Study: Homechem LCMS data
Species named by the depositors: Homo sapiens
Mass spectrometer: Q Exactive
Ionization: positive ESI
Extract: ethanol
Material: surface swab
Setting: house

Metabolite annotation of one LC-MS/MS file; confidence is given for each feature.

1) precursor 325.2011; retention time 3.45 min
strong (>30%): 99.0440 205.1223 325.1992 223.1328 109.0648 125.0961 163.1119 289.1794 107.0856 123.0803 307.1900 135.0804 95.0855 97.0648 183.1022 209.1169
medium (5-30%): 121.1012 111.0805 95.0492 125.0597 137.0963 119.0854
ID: Composition C18H29O5+; not identified further. Estimated probability 0.93.
Assigned peaks: 95.0492 C6H7O+; 95.0855 C7H11+; 97.0648 C6H9O+; 99.0440 C5H7O2+; 107.0856 C8H11+; 109.0648 C7H9O+; 111.0805 C7H11O+; 119.0854 C9H11+; 121.1012 C9H13+; 125.0597 C7H9O2+; 137.0963 C9H13O+; 163.1119 C11H15O+; 183.1022 C10H15O3+; 205.1223 C13H17O2+; 209.1169 C12H17O3+; 223.1328 C13H19O3+; 289.1794 C18H25O3+ loss of 2 H2O; 307.1900 C18H27O4+ loss of H2O; 325.1992 C18H29O5+ (precursor)

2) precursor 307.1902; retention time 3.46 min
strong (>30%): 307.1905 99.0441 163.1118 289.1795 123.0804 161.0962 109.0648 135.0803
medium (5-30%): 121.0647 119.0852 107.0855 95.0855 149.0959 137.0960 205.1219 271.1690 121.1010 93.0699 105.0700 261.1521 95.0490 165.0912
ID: Composition C18H27O4+; not identified further. Estimated probability 0.97.
Assigned peaks: 93.0699 C7H9+; 95.0490 C6H7O+; 95.0855 C7H11+; 99.0441 C5H7O2+; 105.0700 C8H9+; 107.0855 C8H11+; 109.0648 C7H9O+; 119.0852 C9H11+; 121.0647 C8H9O+; 121.1010 C9H13+; 137.0960 C9H13O+; 149.0959 C10H13O+; 161.0962 C11H13O+; 163.1118 C11H15O+; 165.0912 C10H13O2+; 205.1219 C13H17O2+; 271.1690 C18H23O2+ loss of 2 H2O; 289.1795 C18H25O3+ loss of H2O; 307.1905 C18H27O4+ (precursor)

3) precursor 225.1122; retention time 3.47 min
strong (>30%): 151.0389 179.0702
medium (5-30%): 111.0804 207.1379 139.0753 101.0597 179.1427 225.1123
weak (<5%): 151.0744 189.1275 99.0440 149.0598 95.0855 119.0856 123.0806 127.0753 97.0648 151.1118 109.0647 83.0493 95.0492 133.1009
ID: Likely formula C12H16O4 ([M+H]+, ion C12H17O4+). Estimated probability 0.98.
Structure candidates for C12H16O4 [M+H]+, most likely first: 0.35 5-(diethoxymethyl)-1,3-benzodioxole, CCOC(OCC)c1ccc2c(c1)OCO2; 0.65 other
Assigned peaks: 95.0855 C7H11+; 99.0440 C5H7O2+; 101.0597 C5H9O2+; 111.0804 C7H11O+; 119.0856 C9H11+; 139.0753 C8H11O2+ loss of C4H6O2; 149.0598 C9H9O2+ loss of C3H8O2; 151.0389 C8H7O3+ loss of C4H10O; 151.0744 C9H11O2+ loss of C3H6O2; 179.0702 C10H11O3+ loss of C2H6O; 225.1123 C12H17O4+ (precursor)

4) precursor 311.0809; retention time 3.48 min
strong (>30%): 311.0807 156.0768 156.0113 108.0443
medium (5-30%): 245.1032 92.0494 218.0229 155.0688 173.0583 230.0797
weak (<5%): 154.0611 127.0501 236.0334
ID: Level 2: Sulfadimethoxine | C12H14N4O4S | [M+H]+ | COc1cc(NS(=O)(=O)c2ccc(N)cc2)nc(OC)n1. Compound class: Benzenoids > Benzene and substituted derivatives.
Assigned peaks: 92.0494 C6H6N+ (piece *c1ccc(N)cc1); 108.0443 C6H6NO+; 127.0501 C5H7N2O2+; 154.0611 C6H8N3O2+ (piece *Nc1cc(OC)nc(OC)n1); 156.0113 C6H6NO2S+ (piece *S(=O)(=O)c1ccc(N)cc1); 156.0768 C6H10N3O2+ (piece *Nc1cc(OC)nc(OC)n1); 218.0229 C6H8N3O4S+ (piece *S(=O)(=O)Nc1cc(OC)nc(OC)n1); 245.1032 C12H13N4O2+ loss of H2O2S; 311.0807 C12H15N4O4S+ (precursor)

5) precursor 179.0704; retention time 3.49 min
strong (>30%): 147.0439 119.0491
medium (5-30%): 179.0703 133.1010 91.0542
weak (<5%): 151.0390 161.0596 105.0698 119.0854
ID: Composition C10H11O3+; not identified further. Possibly formed in the source. Estimated probability 1.00.
Assigned peaks: 91.0542 C7H7+ loss of C3H4O3; 119.0491 C8H7O+ loss of C2H4O2; 147.0439 C9H7O2+ loss of CH4O; 179.0703 C10H11O3+ (precursor)

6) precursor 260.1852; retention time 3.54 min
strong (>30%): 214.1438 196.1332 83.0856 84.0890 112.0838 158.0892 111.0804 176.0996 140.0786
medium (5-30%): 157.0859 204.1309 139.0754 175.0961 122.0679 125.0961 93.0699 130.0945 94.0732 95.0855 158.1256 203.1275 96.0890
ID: Composition C13H26NO4+; not identified further. Estimated probability 0.99.
Assigned peaks: 83.0856 C6H11+; 93.0699 C7H9+; 95.0855 C7H11+; 111.0804 C7H11O+; 139.0754 C8H11O2+; 157.0859 C8H13O3+; 175.0961 C8H15O4+ loss of C5H11N; 196.1332 C11H18NO2+ loss of C2H8O2; 203.1275 C10H19O4+ loss of C3H7N; 214.1438 C11H20NO3+ loss of C2H6O

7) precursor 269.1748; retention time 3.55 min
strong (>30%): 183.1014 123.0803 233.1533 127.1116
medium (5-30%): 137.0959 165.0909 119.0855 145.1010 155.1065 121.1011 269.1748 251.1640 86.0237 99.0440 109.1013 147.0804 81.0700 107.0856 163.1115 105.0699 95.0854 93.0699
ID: Composition C15H25O4+; not identified further. Estimated probability 1.00.
Assigned peaks: 81.0700 C6H9+; 93.0699 C7H9+; 95.0854 C7H11+; 99.0440 C5H7O2+; 105.0699 C8H9+; 107.0856 C8H11+; 109.1013 C8H13+; 119.0855 C9H11+; 121.1011 C9H13+; 127.1116 C8H15O+; 137.0959 C9H13O+; 145.1010 C11H13+; 147.0804 C10H11O+; 155.1065 C9H15O2+; 163.1115 C11H15O+; 165.0909 C10H13O2+; 183.1014 C10H15O3+ loss of C5H10O; 233.1533 C15H21O2+ loss of 2 H2O; 251.1640 C15H23O3+ loss of H2O; 269.1748 C15H25O4+ (precursor)

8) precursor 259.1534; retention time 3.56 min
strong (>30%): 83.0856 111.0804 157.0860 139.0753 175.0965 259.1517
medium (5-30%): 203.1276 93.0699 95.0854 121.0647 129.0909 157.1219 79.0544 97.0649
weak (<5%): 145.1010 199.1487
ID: Likely formula C13H22O5 ([M+H]+, ion C13H23O5+). Estimated probability 0.95.
Assigned peaks: 79.0544 C6H7+; 83.0856 C6H11+; 93.0699 C7H9+; 95.0854 C7H11+; 97.0649 C6H9O+; 111.0804 C7H11O+; 121.0647 C8H9O+; 129.0909 C7H13O2+; 139.0753 C8H11O2+; 157.0860 C8H13O3+; 157.1219 C9H17O2+; 175.0965 C8H15O4+ loss of C5H8O; 203.1276 C10H19O4+ loss of C3H4O; 259.1517 C13H23O5+ (precursor)
